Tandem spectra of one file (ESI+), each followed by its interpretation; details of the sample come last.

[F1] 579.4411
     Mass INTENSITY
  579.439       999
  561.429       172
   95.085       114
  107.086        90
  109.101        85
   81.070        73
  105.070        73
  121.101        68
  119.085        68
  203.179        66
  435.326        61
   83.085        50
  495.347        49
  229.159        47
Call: Fragments: 561.429 C38H57O3+, 107.086 C8H11+, 95.085 C7H11+. Ion formula C38H59O4+; adduct and structure open. Retention time: 9.2 min.

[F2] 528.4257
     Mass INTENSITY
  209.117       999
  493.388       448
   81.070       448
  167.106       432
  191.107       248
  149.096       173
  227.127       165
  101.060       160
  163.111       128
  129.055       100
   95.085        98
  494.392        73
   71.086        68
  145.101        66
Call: Peaks explained: 493.388 C30H53O5+, 209.117 C12H17O3+, 191.107 C12H15O2+, 167.106 C10H15O2+, 149.096 C10H13O+, 81.070 C6H9+. C30H58NO6+; most likely C30H54O6 as [M+NH4]+. No structure assigned. Retention time: 9.4 min.

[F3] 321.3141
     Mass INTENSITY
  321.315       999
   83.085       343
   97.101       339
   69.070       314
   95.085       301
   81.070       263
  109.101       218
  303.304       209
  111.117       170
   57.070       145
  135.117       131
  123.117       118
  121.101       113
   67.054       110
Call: Peaks explained: 109.101 C8H13+, 97.101 C7H13+, 95.085 C7H11+, 83.085 C6H11+, 81.070 C6H9+, 69.070 C5H9+. Ion formula C22H41O+; adduct and structure open. Class: Fatty Acyls. Retention time: 9.2 min.

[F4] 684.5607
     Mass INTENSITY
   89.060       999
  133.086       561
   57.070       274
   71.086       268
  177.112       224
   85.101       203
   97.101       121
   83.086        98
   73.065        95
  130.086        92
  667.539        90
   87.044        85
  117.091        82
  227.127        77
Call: Fragments: 97.101 C7H13+, 85.101 C6H13+, 83.086 C6H11+, 73.065 C4H9O+, 71.086 C5H11+, 57.070 C4H9+. Ion formula C36H78NO10+; adduct and structure open. Class: Organooxygen compounds. Retention time: 9.3 min.

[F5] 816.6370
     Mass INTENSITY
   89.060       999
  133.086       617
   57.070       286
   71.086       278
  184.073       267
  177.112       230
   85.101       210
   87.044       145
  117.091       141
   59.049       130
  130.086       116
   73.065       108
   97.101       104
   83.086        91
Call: Main product ions: 177.112 C8H17O4+, 133.086 C6H13O3+, 89.060 C4H9O2+, 85.101 C6H13+, 71.086 C5H11+, 57.070 C4H9+. C42H90NO13+; most likely C42H86O13 as [M+NH4]+. No structure assigned. Retention time: 9.3 min.
Structure candidates for C42H86O13 [M+NH4]+, most likely first: CCCCCCCCCCCCCCCCCCOCCOCCOCCOCCOCCOCCOCCOCCOCCOCCOCCOCCO, p=0.49 | none of these, p=0.51

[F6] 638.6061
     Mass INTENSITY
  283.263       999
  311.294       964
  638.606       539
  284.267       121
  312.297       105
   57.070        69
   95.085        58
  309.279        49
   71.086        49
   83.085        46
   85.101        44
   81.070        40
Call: Fragment formulas: 311.294 C20H39O2+, 283.263 C18H35O2+, 95.085 C7H11+, 57.070 C4H9+. Ion formula C40H80NO4+; adduct and structure open. Retention time: 9.4 min.

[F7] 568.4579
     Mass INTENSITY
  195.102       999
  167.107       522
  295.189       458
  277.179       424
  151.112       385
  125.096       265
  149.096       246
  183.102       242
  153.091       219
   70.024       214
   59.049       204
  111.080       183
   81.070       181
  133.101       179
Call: Fragments: 295.189 C17H27O4+, 277.179 C17H25O3+, 195.102 C11H15O3+, 167.107 C10H15O2+, 151.112 C10H15O+, 149.096 C10H13O+. C33H62NO6+; most likely C33H58O6 as [M+NH4]+. No structure assigned. Retention time: 9.6 min.

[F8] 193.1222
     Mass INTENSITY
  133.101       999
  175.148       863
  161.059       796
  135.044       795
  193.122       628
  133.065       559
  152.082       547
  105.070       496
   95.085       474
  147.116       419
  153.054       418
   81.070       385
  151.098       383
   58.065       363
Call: Fragments: 147.116 C11H15+, 135.044 C8H7O2+, 133.101 C10H13+, 133.065 C9H9O+, 105.070 C8H9+, 95.085 C7H11+. Ion formula C12H17O2+; adduct and structure open. Retention time: 9.2 min.

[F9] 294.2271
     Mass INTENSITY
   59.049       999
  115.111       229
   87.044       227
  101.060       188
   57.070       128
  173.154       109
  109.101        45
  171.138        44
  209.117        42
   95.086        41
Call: Main product ions: 173.154 C10H21O2+, 115.111 C7H15O+, 101.060 C5H9O2+, 87.044 C4H7O2+, 59.049 C3H7O+, 57.070 C4H9+. C14H32NO5+; most likely C14H28O5 as [M+NH4]+. No structure assigned. Retention time: 9.8 min.

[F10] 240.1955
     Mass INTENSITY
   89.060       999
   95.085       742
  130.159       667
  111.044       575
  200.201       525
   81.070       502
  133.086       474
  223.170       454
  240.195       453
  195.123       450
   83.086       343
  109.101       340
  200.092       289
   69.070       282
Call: Assigned ions: 111.044 C6H7O2+, 95.085 C7H11+. Ion formula C14H26NO2+; adduct and structure open. Retention time: 9.6 min.

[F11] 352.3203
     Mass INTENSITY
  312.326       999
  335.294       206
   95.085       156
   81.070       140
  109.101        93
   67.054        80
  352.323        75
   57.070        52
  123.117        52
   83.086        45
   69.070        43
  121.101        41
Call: Peaks explained: 335.294 C22H39O2+, 95.085 C7H11+. Ion formula C22H42NO2+; adduct and structure open. Retention time: 9.3 min.

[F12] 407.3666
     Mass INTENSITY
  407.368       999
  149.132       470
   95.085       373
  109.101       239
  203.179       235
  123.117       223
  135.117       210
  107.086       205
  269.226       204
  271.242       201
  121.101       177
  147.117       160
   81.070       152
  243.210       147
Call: Fragment formulas: 149.132 C11H17+, 95.085 C7H11+. Ion formula C30H47+; adduct and structure open. Retention time: 9.1 min.

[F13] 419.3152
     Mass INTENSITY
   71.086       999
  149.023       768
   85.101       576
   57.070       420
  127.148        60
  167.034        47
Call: Assigned ions: 149.023 C8H5O3+, 85.101 C6H13+, 71.086 C5H11+. Ion formula C26H43O4+; adduct and structure open. Class: Benzene and substituted derivatives. Retention time: 9.6 min.

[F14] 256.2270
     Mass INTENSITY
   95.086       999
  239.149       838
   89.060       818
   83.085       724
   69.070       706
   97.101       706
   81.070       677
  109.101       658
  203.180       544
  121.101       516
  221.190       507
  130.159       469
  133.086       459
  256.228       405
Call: Fragment formulas: 97.101 C7H13+, 95.086 C7H11+, 83.085 C6H11+, 69.070 C5H9+. Ion formula C15H30NO2+; adduct and structure open. Retention time: 9.7 min.

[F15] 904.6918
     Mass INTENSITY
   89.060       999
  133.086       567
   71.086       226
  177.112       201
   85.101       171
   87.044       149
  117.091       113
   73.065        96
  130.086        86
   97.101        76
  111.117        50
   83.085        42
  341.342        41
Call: Assigned ions: 133.086 C6H13O3+, 89.060 C4H9O2+, 71.086 C5H11+. C46H98NO15+; most likely C46H94O15 as [M+NH4]+. No structure assigned. Class: Organooxygen compounds. Retention time: 9.2 min.
Structure candidates for C46H94O15 [M+NH4]+, most likely first: CCCCCCCCCCCCCCCCCCOCCOCCOCCOCCOCCOCCOCCOCCOCCOCCOCCOCCOCCOCCO, p=0.49 | none of these, p=0.51

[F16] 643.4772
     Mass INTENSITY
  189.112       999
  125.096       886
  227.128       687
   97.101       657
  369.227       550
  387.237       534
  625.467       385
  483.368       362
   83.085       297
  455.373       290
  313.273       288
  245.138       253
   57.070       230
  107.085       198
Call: Fragment formulas: 625.467 C36H65O8+, 387.237 C20H35O7+, 369.227 C20H33O6+, 227.128 C12H19O4+, 189.112 C9H17O4+, 97.101 C7H13+. C36H67O9+; most likely C36H66O9 as [M+H]+. No structure assigned. Retention time: 9.1 min.

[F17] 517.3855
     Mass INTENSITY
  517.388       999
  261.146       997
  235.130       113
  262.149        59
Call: Fragment formulas: 261.146 C14H22NaO3+, 235.130 C12H20NaO3+. C30H54NaO5+; most likely C30H54O5 as [M+Na]+. No structure assigned. Retention time: 9.4 min.

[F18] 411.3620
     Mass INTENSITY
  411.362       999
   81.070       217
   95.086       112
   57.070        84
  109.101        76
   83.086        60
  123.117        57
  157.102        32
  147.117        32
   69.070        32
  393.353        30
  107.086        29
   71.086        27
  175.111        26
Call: Fragment formulas: 95.086 C7H11+, 81.070 C6H9+. C29H47O+; most likely C29H46O as [M+H]+. No structure assigned. Class: Steroids and steroid derivatives. Retention time: 9.6 min.
Structure candidates, most likely first: Stigmasta-3,5-dien-7-one, CCC(CCC(C)C1CCC2C3C(=O)C=C4C=CCCC4(C)C3CCC12C)C(C)C as [M+H]+, p=0.32 | CCC(CCC(C)C1CCC2C3C(=O)C=C4CC(O)CCC4(C)C3CCC12C)C(C)C as [M+H-H2O]+, p=0.06 | Stigmasta-4,6-dien-3-one, CCC(CCC(C)C1CCC2C3C=CC4=CC(=O)CCC4(C)C3CCC12C)C(C)C as [M+H]+, p=0.04 | none of these, p=0.58

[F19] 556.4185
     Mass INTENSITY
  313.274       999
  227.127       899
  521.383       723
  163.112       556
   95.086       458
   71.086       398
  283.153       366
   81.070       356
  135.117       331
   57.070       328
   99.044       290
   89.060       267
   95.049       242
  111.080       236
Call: Peaks explained: 521.383 C31H53O6+, 313.274 C19H37O3+, 227.127 C12H19O4+. C31H58NO7+; most likely C31H54O7 as [M+NH4]+. No structure assigned. Class: Glycerolipids. Retention time: 9.0 min.

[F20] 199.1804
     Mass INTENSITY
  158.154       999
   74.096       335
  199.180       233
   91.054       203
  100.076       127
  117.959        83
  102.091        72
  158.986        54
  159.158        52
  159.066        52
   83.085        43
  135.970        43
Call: Fragment formulas: 158.154 C9H20NO+, 102.091 C5H12NO+, 100.076 C5H10NO+, 91.054 C7H7+, 83.085 C6H11+, 74.096 C4H12N+. Ion formula C11H23N2O+; adduct and structure open. Class: Organic carbonic acids and derivatives. Retention time: 9.6 min.

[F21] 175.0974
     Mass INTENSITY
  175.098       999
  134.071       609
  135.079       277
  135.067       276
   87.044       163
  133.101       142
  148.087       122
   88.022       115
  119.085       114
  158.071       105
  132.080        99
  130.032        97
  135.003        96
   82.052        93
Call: Assigned ions: 158.071 C9H8N3+, 148.087 C8H10N3+, 135.067 C6H7N4+, 134.071 C7H8N3+. Ion formula C9H11N4+; adduct and structure open. Retention time: 9.5 min.

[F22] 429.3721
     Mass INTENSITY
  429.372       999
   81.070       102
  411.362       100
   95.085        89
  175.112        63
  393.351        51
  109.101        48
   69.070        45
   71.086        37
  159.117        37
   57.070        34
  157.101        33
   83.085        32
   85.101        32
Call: Fragment formulas: 411.362 C29H47O+, 81.070 C6H9+. Level 3: related to the [M+H-H2O]+ ion of cholestan-6-oxo-3,5-diol (LMST01010126), CC(C)CCCC(C)C1CCC2C3CC(=O)C4(O)CC(O)CCC4(C)C3CCC12C, with +C2H4 (+28.0313 Da). That gives C29H49O2+. The formula is firmer than the structure. Retention time: 9.5 min.

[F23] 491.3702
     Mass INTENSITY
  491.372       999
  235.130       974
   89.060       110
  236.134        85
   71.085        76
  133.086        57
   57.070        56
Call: Fragments: 235.130 C12H20NaO3+, 71.085 C5H11+, 57.070 C4H9+. C28H52NaO5+; most likely C28H52O5 as [M+Na]+. No structure assigned. Retention time: 9.4 min.

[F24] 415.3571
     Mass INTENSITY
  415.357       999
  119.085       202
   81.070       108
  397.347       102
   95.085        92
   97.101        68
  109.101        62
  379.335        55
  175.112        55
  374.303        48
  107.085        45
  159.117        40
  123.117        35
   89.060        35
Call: C28H47O2+; most likely C28H46O2 as [M+H]+. No structure assigned. Retention time: 9.2 min.
Structure candidates for C28H46O2 [M+H]+, most likely first: 7-Ketocampesterol, CC(C)C(C)CCC(C)C1CCC2C3C(=O)C=C4CC(O)CCC4(C)C3CCC12C, p=0.12 | CC(C)C(C)CCC(C)C1CCC2C3C(C=O)=C4CC(O)CCC4(C)C3CCC12C, p=0.10 | 5a-Campestan-3,6-dion, CC(C)C(C)CCC(C)C1CCC2C3CC(=O)C4CC(=O)CCC4(C)C3CCC12C, p=0.04 | CCC(CCCC1CCC2C3C(=O)C=C4CC(O)CCC4(C)C3CCC12C)C(C)C, p=0.04 | CC(CCCC(C)(C)C)C1CCC2C3C(=O)C=C4CC(O)CCC4(C)C3CCC12C, p=0.03 | none of these, p=0.67

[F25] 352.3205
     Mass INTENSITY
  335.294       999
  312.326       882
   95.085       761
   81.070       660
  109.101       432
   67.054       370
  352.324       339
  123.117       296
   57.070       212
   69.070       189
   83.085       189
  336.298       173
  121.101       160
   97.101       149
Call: Fragment formulas: 335.294 C22H39O2+, 109.101 C8H13+, 95.085 C7H11+, 81.070 C6H9+. Ion formula C22H42NO2+; adduct and structure open. Retention time: 9.8 min.

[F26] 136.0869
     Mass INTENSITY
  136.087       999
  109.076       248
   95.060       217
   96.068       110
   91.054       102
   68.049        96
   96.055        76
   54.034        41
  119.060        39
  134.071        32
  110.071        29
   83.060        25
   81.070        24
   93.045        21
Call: Main product ions: 109.076 C6H9N2+, 95.060 C5H7N2+. Ion formula C7H10N3+; adduct and structure open. Retention time: 9.6 min.

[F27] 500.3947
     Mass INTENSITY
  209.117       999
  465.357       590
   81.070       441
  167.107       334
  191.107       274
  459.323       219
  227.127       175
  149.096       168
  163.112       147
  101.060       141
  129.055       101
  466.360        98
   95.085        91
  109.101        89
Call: Peaks explained: 465.357 C28H49O5+, 227.127 C12H19O4+, 209.117 C12H17O3+, 191.107 C12H15O2+, 167.107 C10H15O2+, 81.070 C6H9+. C28H54NO6+; most likely C28H50O6 as [M+NH4]+. No structure assigned. Retention time: 8.9 min.

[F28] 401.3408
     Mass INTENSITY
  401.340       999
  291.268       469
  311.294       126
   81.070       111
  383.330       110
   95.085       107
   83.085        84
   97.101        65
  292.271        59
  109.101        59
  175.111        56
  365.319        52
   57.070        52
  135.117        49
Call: Main product ions: 311.294 C20H39O2+, 291.268 C20H35O+, 81.070 C6H9+. Ion formula C27H45O2+; adduct and structure open. Class: Steroids and steroid derivatives. Retention time: 9.0 min.

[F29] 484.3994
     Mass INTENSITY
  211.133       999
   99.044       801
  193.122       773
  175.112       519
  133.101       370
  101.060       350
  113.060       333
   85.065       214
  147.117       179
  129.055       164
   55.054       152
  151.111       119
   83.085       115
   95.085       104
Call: Ion formula C28H54NO5+; adduct and structure open. Retention time: 9.2 min.

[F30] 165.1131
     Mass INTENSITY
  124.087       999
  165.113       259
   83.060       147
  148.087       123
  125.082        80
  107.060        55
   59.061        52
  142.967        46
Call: Ion formula C8H13N4+; adduct and structure open. Retention time: 9.3 min.

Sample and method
Source given for the study: built environment
Instrument: Q Exactive
Study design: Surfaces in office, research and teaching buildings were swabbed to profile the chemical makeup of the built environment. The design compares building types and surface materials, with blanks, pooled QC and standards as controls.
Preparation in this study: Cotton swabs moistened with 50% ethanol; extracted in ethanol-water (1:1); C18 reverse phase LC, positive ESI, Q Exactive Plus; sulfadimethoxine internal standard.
Material: plastic surface swab
Method: C18 positive ESI Q Exactive Plus
Extract: 50% ethanol
Surface location: elevator_callButton
Setting: office building
Dataset: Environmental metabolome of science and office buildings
Tags: built environment
Repository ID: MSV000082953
